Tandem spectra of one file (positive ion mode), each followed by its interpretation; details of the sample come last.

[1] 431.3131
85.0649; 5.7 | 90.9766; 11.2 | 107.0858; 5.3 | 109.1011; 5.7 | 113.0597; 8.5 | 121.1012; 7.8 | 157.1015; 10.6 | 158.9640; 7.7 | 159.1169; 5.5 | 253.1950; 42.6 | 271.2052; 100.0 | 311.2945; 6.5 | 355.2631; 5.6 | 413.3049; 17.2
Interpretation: Ion formula C27H43O4+; adduct and structure open. Class: Steroids and steroid derivatives. tR 7.6 min.
Assigned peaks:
- m/z 413.3049 C27H41O3+ (H2O lost)
- m/z 355.2631 C24H35O2+ (C3H8O2 lost)
- m/z 311.2945 C20H39O2+
- m/z 271.2052 C19H27O+
- m/z 253.1950 C19H25+
- m/z 159.1169 C12H15+
- m/z 157.1015 C12H13+
- m/z 121.1012 C9H13+
- m/z 113.0597 C6H9O2+
- m/z 109.1011 C8H13+
- m/z 107.0858 C8H11+
- m/z 85.0649 C5H9O+

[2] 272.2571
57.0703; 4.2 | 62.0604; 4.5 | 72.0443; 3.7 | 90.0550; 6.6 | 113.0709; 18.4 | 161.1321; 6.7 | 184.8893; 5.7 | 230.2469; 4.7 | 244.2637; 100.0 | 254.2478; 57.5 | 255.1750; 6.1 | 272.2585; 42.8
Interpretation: Ion formula C16H34NO2+; adduct and structure open. tR 7.7 min.
Assigned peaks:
- m/z 272.2585 C16H34NO2+ (precursor)
- m/z 254.2478 C16H32NO+ (H2O lost)
- m/z 244.2637 C15H34NO+ (CO lost)
- m/z 230.2469 C14H32NO+ (C2H2O lost)
- m/z 90.0550 C3H8NO2+
- m/z 62.0604 C2H8NO+
- m/z 57.0703 C4H9+

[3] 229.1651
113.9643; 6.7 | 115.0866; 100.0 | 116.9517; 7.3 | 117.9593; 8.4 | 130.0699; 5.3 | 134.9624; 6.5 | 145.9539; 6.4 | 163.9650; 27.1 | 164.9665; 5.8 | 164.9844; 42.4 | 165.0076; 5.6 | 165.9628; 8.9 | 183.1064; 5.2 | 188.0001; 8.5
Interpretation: Ion formula C10H21N4O2+; adduct and structure open. tR 7.7 min.
Assigned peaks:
- m/z 115.0866 C5H11N2O+

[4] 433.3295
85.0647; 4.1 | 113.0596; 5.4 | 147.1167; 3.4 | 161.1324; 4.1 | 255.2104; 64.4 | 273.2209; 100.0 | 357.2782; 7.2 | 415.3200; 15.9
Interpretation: Ion formula C27H45O4+; adduct and structure open. tR 7.7 min.
Assigned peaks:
- m/z 415.3200 C27H43O3+ (H2O lost)
- m/z 357.2782 C24H37O2+ (C3H8O2 lost)
- m/z 273.2209 C19H29O+
- m/z 255.2104 C19H27+
- m/z 161.1324 C12H17+
- m/z 113.0596 C6H9O2+
- m/z 85.0647 C5H9O+

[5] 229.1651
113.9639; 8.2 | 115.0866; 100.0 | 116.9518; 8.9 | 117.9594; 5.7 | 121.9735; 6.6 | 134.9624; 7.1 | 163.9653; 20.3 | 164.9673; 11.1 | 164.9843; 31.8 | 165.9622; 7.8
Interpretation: Ion formula C10H21N4O2+; adduct and structure open. tR 7.8 min.
Assigned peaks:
- m/z 115.0866 C5H11N2O+

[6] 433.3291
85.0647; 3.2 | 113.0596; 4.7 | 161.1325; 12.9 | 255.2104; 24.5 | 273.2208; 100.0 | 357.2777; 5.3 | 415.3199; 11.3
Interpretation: Ion formula C27H45O4+; adduct and structure open. tR 7.8 min.
Assigned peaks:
- m/z 415.3199 C27H43O3+ (H2O lost)
- m/z 357.2777 C24H37O2+ (C3H8O2 lost)
- m/z 273.2208 C19H29O+
- m/z 255.2104 C19H27+
- m/z 161.1325 C12H17+
- m/z 113.0596 C6H9O2+

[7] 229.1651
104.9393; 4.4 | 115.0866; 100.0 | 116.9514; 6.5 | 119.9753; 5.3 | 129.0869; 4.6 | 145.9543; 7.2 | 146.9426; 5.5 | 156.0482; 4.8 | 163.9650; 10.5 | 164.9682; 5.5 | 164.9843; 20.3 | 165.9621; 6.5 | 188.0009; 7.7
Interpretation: Ion formula C10H21N4O2+; adduct and structure open. tR 7.9 min.
Assigned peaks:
- m/z 115.0866 C5H11N2O+

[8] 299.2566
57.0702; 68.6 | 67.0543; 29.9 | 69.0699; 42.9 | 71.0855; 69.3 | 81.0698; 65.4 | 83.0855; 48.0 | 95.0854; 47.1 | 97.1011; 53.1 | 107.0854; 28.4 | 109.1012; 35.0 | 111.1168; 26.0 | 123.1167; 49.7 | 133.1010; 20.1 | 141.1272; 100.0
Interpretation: Ion formula C18H35O3+; adduct and structure open. Class: Fatty Acyls. tR 7.9 min.
Assigned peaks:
- m/z 141.1272 C9H17O+
- m/z 133.1010 C10H13+
- m/z 123.1167 C9H15+
- m/z 111.1168 C8H15+
- m/z 109.1012 C8H13+
- m/z 107.0854 C8H11+
- m/z 97.1011 C7H13+
- m/z 95.0854 C7H11+
- m/z 83.0855 C6H11+
- m/z 81.0698 C6H9+
- m/z 71.0855 C5H11+
- m/z 69.0699 C5H9+
- m/z 67.0543 C5H7+
- m/z 57.0702 C4H9+

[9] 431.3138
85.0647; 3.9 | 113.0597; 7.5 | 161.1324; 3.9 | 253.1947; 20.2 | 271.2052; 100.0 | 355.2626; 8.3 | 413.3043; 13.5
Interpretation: Ion formula C27H43O4+; adduct and structure open. Class: Steroids and steroid derivatives. tR 7.9 min.
Assigned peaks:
- m/z 413.3043 C27H41O3+ (H2O lost)
- m/z 355.2626 C24H35O2+ (C3H8O2 lost)
- m/z 271.2052 C19H27O+
- m/z 253.1947 C19H25+
- m/z 113.0597 C6H9O2+

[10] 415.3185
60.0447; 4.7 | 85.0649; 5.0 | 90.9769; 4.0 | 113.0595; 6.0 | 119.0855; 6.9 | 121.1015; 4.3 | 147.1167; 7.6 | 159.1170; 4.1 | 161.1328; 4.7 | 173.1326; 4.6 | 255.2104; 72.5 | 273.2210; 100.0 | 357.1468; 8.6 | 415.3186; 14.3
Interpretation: Ion formula C27H43O3+; adduct and structure open. tR 8.0 min.
Assigned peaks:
- m/z 415.3186 C27H43O3+ (precursor)
- m/z 273.2210 C19H29O+
- m/z 255.2104 C19H27+
- m/z 173.1326 C13H17+
- m/z 161.1328 C12H17+
- m/z 159.1170 C12H15+
- m/z 147.1167 C11H15+
- m/z 121.1015 C9H13+
- m/z 119.0855 C9H11+
- m/z 113.0595 C6H9O2+
- m/z 85.0649 C5H9O+

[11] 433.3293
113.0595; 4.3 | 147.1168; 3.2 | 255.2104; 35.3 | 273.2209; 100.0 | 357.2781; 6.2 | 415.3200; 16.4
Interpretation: Ion formula C27H45O4+; adduct and structure open. tR 8.0 min.
Assigned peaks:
- m/z 415.3200 C27H43O3+ (H2O lost)
- m/z 357.2781 C24H37O2+ (C3H8O2 lost)
- m/z 273.2209 C19H29O+
- m/z 255.2104 C19H27+
- m/z 113.0595 C6H9O2+

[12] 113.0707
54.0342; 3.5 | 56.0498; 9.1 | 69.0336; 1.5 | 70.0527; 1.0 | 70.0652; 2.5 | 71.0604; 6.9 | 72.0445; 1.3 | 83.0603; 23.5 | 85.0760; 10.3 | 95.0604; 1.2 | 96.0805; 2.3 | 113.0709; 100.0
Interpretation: Ion formula C5H9N2O+; adduct and structure open. tR 8.1 min.
Assigned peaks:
- m/z 113.0709 C5H9N2O+ (precursor)
- m/z 95.0604 C5H7N2+ (H2O lost)
- m/z 85.0760 C4H9N2+ (CO lost)
- m/z 83.0603 C4H7N2+ (CH2O lost)
- m/z 72.0445 C3H6NO+ (C2H3N lost)
- m/z 71.0604 C3H7N2+ (C2H2O lost)
- m/z 70.0652 C4H8N+ (HNCO lost)
- m/z 69.0336 C4H5O+ (CH4N2 lost)
- m/z 56.0498 C3H6N+ (C2H3NO lost)
- m/z 54.0342 C3H4N+ (C2H5NO lost)

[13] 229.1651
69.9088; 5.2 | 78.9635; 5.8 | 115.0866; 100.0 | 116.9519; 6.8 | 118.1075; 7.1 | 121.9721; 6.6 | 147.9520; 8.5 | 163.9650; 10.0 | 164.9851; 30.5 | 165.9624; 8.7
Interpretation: Ion formula C10H21N4O2+; adduct and structure open. tR 8.1 min.
Assigned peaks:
- m/z 115.0866 C5H11N2O+

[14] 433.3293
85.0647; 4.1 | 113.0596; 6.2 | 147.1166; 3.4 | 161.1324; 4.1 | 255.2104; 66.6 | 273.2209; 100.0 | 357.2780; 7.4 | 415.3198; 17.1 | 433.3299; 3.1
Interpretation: Ion formula C27H45O4+; adduct and structure open. tR 8.2 min.
Assigned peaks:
- m/z 433.3299 C27H45O4+ (precursor)
- m/z 415.3198 C27H43O3+ (H2O lost)
- m/z 357.2780 C24H37O2+ (C3H8O2 lost)
- m/z 273.2209 C19H29O+
- m/z 255.2104 C19H27+
- m/z 161.1324 C12H17+
- m/z 113.0596 C6H9O2+
- m/z 85.0647 C5H9O+

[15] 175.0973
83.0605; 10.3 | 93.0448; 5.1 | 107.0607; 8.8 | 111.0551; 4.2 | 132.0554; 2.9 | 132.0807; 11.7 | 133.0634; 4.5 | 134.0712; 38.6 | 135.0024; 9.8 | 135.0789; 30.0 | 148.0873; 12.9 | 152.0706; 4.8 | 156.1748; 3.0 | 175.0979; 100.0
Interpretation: Ion formula C9H11N4+; adduct and structure open. tR 8.2 min.
Assigned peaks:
- m/z 175.0979 C9H11N4+ (precursor)
- m/z 148.0873 C8H10N3+ (HCN lost)
- m/z 135.0789 C7H9N3+•
- m/z 134.0712 C7H8N3+ (C2H3N lost)
- m/z 133.0634 C7H7N3+•
- m/z 132.0554 C7H6N3+ (C2H5N lost)
- m/z 107.0607 C6H7N2+ (C3H4N2 lost)
- m/z 93.0448 C5H5N2+ (C4H6N2 lost)
- m/z 83.0605 C4H7N2+ (C5H4N2 lost)

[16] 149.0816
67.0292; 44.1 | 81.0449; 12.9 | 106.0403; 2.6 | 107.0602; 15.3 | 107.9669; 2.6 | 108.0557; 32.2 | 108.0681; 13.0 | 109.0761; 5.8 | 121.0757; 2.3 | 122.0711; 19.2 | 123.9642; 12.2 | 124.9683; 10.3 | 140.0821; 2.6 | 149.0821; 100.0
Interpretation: Ion formula C7H9N4+; adduct and structure open. tR 8.2 min.
Assigned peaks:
- m/z 149.0821 C7H9N4+ (precursor)
- m/z 122.0711 C6H8N3+ (HCN lost)
- m/z 109.0761 C6H9N2+ (CN2 lost)
- m/z 108.0681 C6H8N2+•
- m/z 108.0557 C5H6N3+ (C2H3N lost)
- m/z 107.0602 C6H7N2+ (CH2N2 lost)
- m/z 106.0403 C5H4N3+ (C2H5N lost)
- m/z 81.0449 C4H5N2+ (C3H4N2 lost)
- m/z 67.0292 C3H3N2+ (C4H6N2 lost)

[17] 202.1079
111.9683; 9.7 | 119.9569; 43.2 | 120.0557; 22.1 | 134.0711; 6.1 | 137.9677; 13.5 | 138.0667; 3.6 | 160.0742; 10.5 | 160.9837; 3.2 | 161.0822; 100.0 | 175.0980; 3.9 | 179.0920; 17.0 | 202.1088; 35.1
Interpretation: Ion formula C10H12N5+; adduct and structure open. tR 8.2 min.
Assigned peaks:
- m/z 202.1088 C10H12N5+ (precursor)
- m/z 161.0822 C8H9N4+ (C2H3N lost)
- m/z 160.0742 C8H8N4+•
- m/z 134.0711 C7H8N3+ (C3H4N2 lost)
- m/z 120.0557 C6H6N3+ (C4H6N2 lost)

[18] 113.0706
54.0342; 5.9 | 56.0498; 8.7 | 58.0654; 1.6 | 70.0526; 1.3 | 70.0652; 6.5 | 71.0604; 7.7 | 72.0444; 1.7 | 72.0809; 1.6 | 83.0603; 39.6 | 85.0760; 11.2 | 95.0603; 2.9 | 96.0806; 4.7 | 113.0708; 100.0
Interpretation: Ion formula C5H9N2O+; adduct and structure open. tR 8.2 min.
Assigned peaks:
- m/z 113.0708 C5H9N2O+ (precursor)
- m/z 95.0603 C5H7N2+ (H2O lost)
- m/z 85.0760 C4H9N2+ (CO lost)
- m/z 83.0603 C4H7N2+ (CH2O lost)
- m/z 72.0444 C3H6NO+ (C2H3N lost)
- m/z 71.0604 C3H7N2+ (C2H2O lost)
- m/z 70.0652 C4H8N+ (HNCO lost)
- m/z 58.0654 C3H8N+ (C2HNO lost)
- m/z 56.0498 C3H6N+ (C2H3NO lost)
- m/z 54.0342 C3H4N+ (C2H5NO lost)

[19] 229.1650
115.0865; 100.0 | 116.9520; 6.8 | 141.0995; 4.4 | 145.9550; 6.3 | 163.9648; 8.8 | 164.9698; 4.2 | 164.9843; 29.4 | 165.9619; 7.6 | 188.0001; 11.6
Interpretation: Ion formula C10H21N4O2+; adduct and structure open. tR 8.2 min.
Assigned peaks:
- m/z 115.0865 C5H11N2O+

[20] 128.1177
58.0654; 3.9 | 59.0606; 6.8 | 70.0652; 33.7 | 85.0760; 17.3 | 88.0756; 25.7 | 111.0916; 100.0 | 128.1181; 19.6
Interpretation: Ion formula C6H14N3+; adduct and structure open. tR 8.3 min.
Possible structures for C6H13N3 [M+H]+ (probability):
- 2-(2-methyl-4,5-dihydroimidazol-1-yl)ethanamine, CC1=NCCN1CCN (0.10)
- other (0.90)
Assigned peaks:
- m/z 128.1181 C6H14N3+ (precursor)
- m/z 111.0916 C6H11N2+ (NH3 lost)
- m/z 85.0760 C4H9N2+ (C2H5N lost)
- m/z 70.0652 C4H8N+ (C2H6N2 lost)
- m/z 59.0606 C2H7N2+ (C4H7N lost)

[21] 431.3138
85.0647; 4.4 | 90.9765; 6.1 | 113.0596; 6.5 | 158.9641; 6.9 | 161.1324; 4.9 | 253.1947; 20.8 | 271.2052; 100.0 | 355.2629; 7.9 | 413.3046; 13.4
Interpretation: Ion formula C27H43O4+; adduct and structure open. Class: Steroids and steroid derivatives. tR 8.3 min.
Assigned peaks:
- m/z 413.3046 C27H41O3+ (H2O lost)
- m/z 355.2629 C24H35O2+ (C3H8O2 lost)
- m/z 271.2052 C19H27O+
- m/z 253.1947 C19H25+
- m/z 161.1324 C12H17+
- m/z 113.0596 C6H9O2+
- m/z 85.0647 C5H9O+

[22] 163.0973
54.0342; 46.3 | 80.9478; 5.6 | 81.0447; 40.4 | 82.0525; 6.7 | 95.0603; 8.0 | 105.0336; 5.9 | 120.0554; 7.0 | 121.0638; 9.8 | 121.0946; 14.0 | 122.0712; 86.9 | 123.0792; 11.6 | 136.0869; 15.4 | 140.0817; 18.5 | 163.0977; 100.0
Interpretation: Ion formula C8H11N4+; adduct and structure open. tR 8.3 min.
Assigned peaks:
- m/z 163.0977 C8H11N4+ (precursor)
- m/z 136.0869 C7H10N3+ (HCN lost)
- m/z 123.0792 C6H9N3+•
- m/z 122.0712 C6H8N3+ (C2H3N lost)
- m/z 121.0638 C6H7N3+•
- m/z 120.0554 C6H6N3+ (C2H5N lost)
- m/z 95.0603 C5H7N2+ (C3H4N2 lost)
- m/z 81.0447 C4H5N2+ (C4H6N2 lost)
- m/z 54.0342 C3H4N+

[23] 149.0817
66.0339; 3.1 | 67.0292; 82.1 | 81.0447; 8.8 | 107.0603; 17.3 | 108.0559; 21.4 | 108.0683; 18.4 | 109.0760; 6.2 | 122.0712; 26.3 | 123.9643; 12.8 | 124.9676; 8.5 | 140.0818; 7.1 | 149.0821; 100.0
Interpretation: Ion formula C7H9N4+; adduct and structure open. tR 8.3 min.
Assigned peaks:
- m/z 149.0821 C7H9N4+ (precursor)
- m/z 122.0712 C6H8N3+ (HCN lost)
- m/z 109.0760 C6H9N2+ (CN2 lost)
- m/z 108.0683 C6H8N2+•
- m/z 108.0559 C5H6N3+ (C2H3N lost)
- m/z 107.0603 C6H7N2+ (CH2N2 lost)
- m/z 81.0447 C4H5N2+ (C3H4N2 lost)
- m/z 67.0292 C3H3N2+ (C4H6N2 lost)

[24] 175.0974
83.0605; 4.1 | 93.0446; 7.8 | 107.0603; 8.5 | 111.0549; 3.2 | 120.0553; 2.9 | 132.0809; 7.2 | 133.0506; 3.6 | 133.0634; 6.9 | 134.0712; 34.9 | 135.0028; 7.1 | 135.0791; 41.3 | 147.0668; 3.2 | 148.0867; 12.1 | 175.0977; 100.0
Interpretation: Ion formula C9H11N4+; adduct and structure open. tR 8.3 min.
Assigned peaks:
- m/z 175.0977 C9H11N4+ (precursor)
- m/z 148.0867 C8H10N3+ (HCN lost)
- m/z 147.0668 C7H7N4+ (C2H4 lost)
- m/z 135.0791 C7H9N3+•
- m/z 134.0712 C7H8N3+ (C2H3N lost)
- m/z 133.0634 C7H7N3+•
- m/z 133.0506 C6H5N4+ (C3H6 lost)
- m/z 120.0553 C6H6N3+ (C3H5N lost)
- m/z 107.0603 C6H7N2+ (C3H4N2 lost)
- m/z 93.0446 C5H5N2+ (C4H6N2 lost)
- m/z 83.0605 C4H7N2+ (C5H4N2 lost)

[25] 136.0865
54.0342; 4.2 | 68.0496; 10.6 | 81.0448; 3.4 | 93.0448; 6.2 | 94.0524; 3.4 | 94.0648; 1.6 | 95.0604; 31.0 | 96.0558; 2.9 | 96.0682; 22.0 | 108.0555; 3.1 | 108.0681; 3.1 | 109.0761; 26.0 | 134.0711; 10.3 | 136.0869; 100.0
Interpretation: Ion formula C7H10N3+; adduct and structure open. tR 8.4 min.
Assigned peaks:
- m/z 136.0869 C7H10N3+ (precursor)
- m/z 109.0761 C6H9N2+ (HCN lost)
- m/z 108.0555 C5H6N3+ (C2H4 lost)
- m/z 96.0558 C4H6N3+ (C3H4 lost)
- m/z 95.0604 C5H7N2+ (C2H3N lost)
- m/z 94.0648 C6H8N+ (CH2N2 lost)
- m/z 94.0524 C5H6N2+•
- m/z 93.0448 C5H5N2+ (C2H5N lost)
- m/z 81.0448 C4H5N2+ (C3H5N lost)
- m/z 68.0496 C4H6N+ (C3H4N2 lost)
- m/z 54.0342 C3H4N+ (C4H6N2 lost)

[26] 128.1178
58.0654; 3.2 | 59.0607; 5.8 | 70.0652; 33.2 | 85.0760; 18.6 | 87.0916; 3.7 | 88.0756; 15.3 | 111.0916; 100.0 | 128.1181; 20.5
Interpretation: Ion formula C6H14N3+; adduct and structure open. tR 8.4 min.
Possible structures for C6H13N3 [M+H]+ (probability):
- 2-(2-methyl-4,5-dihydroimidazol-1-yl)ethanamine, CC1=NCCN1CCN (0.23)
- (2-methyl-1,4,5,6-tetrahydropyrimidin-6-yl)methanamine, CC1=NCCC(CN)N1 (0.12)
- other (0.65)
Assigned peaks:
- m/z 128.1181 C6H14N3+ (precursor)
- m/z 111.0916 C6H11N2+ (NH3 lost)
- m/z 85.0760 C4H9N2+ (C2H5N lost)
- m/z 70.0652 C4H8N+ (C2H6N2 lost)
- m/z 59.0607 C2H7N2+ (C4H7N lost)

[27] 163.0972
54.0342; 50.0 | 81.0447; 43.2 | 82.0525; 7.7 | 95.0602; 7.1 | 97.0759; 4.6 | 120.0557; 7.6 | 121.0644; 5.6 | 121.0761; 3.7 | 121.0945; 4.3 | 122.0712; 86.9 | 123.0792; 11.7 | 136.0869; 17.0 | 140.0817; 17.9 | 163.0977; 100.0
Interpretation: Ion formula C8H11N4+; adduct and structure open. tR 8.4 min.
Assigned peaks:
- m/z 163.0977 C8H11N4+ (precursor)
- m/z 136.0869 C7H10N3+ (HCN lost)
- m/z 123.0792 C6H9N3+•
- m/z 122.0712 C6H8N3+ (C2H3N lost)
- m/z 121.0761 C7H9N2+ (CH2N2 lost)
- m/z 120.0557 C6H6N3+ (C2H5N lost)
- m/z 97.0759 C5H9N2+ (C3H2N2 lost)
- m/z 95.0602 C5H7N2+ (C3H4N2 lost)
- m/z 81.0447 C4H5N2+ (C4H6N2 lost)
- m/z 54.0342 C3H4N+

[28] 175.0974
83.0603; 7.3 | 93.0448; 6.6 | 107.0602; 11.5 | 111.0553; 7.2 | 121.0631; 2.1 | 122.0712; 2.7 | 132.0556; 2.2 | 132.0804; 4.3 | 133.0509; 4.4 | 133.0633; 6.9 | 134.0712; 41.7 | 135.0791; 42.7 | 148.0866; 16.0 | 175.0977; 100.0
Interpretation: Ion formula C9H11N4+; adduct and structure open. tR 8.4 min.
Assigned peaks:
- m/z 175.0977 C9H11N4+ (precursor)
- m/z 148.0866 C8H10N3+ (HCN lost)
- m/z 135.0791 C7H9N3+•
- m/z 134.0712 C7H8N3+ (C2H3N lost)
- m/z 133.0633 C7H7N3+•
- m/z 133.0509 C6H5N4+ (C3H6 lost)
- m/z 132.0556 C7H6N3+ (C2H5N lost)
- m/z 122.0712 C6H8N3+ (C3H3N lost)
- m/z 107.0602 C6H7N2+ (C3H4N2 lost)
- m/z 93.0448 C5H5N2+ (C4H6N2 lost)
- m/z 83.0603 C4H7N2+ (C5H4N2 lost)

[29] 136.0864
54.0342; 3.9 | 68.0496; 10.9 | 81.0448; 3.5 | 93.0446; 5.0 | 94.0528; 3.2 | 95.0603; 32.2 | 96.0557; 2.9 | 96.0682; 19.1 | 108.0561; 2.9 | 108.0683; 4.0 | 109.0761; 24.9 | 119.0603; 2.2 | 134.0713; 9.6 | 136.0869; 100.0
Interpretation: Ion formula C7H10N3+; adduct and structure open. tR 8.4 min.
Assigned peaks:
- m/z 136.0869 C7H10N3+ (precursor)
- m/z 119.0603 C7H7N2+ (NH3 lost)
- m/z 109.0761 C6H9N2+ (HCN lost)
- m/z 108.0683 C6H8N2+•
- m/z 108.0561 C5H6N3+ (C2H4 lost)
- m/z 96.0557 C4H6N3+ (C3H4 lost)
- m/z 95.0603 C5H7N2+ (C2H3N lost)
- m/z 93.0446 C5H5N2+ (C2H5N lost)
- m/z 81.0448 C4H5N2+ (C3H5N lost)
- m/z 68.0496 C4H6N+ (C3H4N2 lost)
- m/z 54.0342 C3H4N+ (C4H6N2 lost)

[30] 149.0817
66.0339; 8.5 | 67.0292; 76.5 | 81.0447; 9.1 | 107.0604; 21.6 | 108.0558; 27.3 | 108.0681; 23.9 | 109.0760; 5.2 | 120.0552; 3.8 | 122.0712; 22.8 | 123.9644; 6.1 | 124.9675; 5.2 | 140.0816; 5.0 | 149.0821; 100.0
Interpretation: Ion formula C7H9N4+; adduct and structure open. tR 8.5 min.
Assigned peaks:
- m/z 149.0821 C7H9N4+ (precursor)
- m/z 122.0712 C6H8N3+ (HCN lost)
- m/z 120.0552 C6H6N3+ (CH3N lost)
- m/z 109.0760 C6H9N2+ (CN2 lost)
- m/z 108.0681 C6H8N2+•
- m/z 108.0558 C5H6N3+ (C2H3N lost)
- m/z 107.0604 C6H7N2+ (CH2N2 lost)
- m/z 81.0447 C4H5N2+ (C3H4N2 lost)
- m/z 67.0292 C3H3N2+ (C4H6N2 lost)
- m/z 66.0339 C4H4N+ (C3H5N3 lost)

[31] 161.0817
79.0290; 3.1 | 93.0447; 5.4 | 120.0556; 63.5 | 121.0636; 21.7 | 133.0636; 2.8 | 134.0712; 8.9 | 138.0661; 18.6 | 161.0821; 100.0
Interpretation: Ion formula C8H9N4+; adduct and structure open. tR 8.5 min.
Assigned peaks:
- m/z 161.0821 C8H9N4+ (precursor)
- m/z 134.0712 C7H8N3+ (HCN lost)
- m/z 121.0636 C6H7N3+•
- m/z 120.0556 C6H6N3+ (C2H3N lost)
- m/z 93.0447 C5H5N2+ (C3H4N2 lost)
- m/z 79.0290 C4H3N2+ (C4H6N2 lost)

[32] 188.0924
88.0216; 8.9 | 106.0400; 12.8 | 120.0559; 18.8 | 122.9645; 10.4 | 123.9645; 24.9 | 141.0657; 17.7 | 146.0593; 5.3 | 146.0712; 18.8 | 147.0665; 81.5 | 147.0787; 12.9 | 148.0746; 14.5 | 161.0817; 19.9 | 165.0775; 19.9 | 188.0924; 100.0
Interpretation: Ion formula C9H10N5+; adduct and structure open. tR 8.5 min.
Assigned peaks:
- m/z 188.0924 C9H10N5+ (precursor)
- m/z 161.0817 C8H9N4+ (HCN lost)
- m/z 148.0746 C7H8N4+•
- m/z 147.0787 C8H9N3+•
- m/z 147.0665 C7H7N4+ (C2H3N lost)
- m/z 146.0712 C8H8N3+ (CH2N2 lost)
- m/z 120.0559 C6H6N3+ (C3H4N2 lost)
- m/z 106.0400 C5H4N3+ (C4H6N2 lost)

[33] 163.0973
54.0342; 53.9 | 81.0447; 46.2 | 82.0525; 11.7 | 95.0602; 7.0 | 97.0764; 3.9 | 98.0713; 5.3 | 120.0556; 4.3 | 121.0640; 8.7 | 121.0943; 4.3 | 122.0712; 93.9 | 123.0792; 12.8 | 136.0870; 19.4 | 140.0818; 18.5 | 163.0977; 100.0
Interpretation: Ion formula C8H11N4+; adduct and structure open. tR 8.5 min.
Assigned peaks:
- m/z 163.0977 C8H11N4+ (precursor)
- m/z 136.0870 C7H10N3+ (HCN lost)
- m/z 123.0792 C6H9N3+•
- m/z 122.0712 C6H8N3+ (C2H3N lost)
- m/z 120.0556 C6H6N3+ (C2H5N lost)
- m/z 98.0713 C4H8N3+ (C4H3N lost)
- m/z 97.0764 C5H9N2+ (C3H2N2 lost)
- m/z 95.0602 C5H7N2+ (C3H4N2 lost)
- m/z 81.0447 C4H5N2+ (C4H6N2 lost)
- m/z 54.0342 C3H4N+

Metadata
Species: Ceratotherium simum
MS platform: Q Exactive
Preparation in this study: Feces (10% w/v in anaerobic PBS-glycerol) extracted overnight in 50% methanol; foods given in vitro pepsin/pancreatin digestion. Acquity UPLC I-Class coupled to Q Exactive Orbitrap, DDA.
Method: LC-MS/MS, Q Exactive, DDA
Material: feces
Extract: 50% methanol
Dataset: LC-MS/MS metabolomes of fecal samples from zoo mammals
Tags: Feces
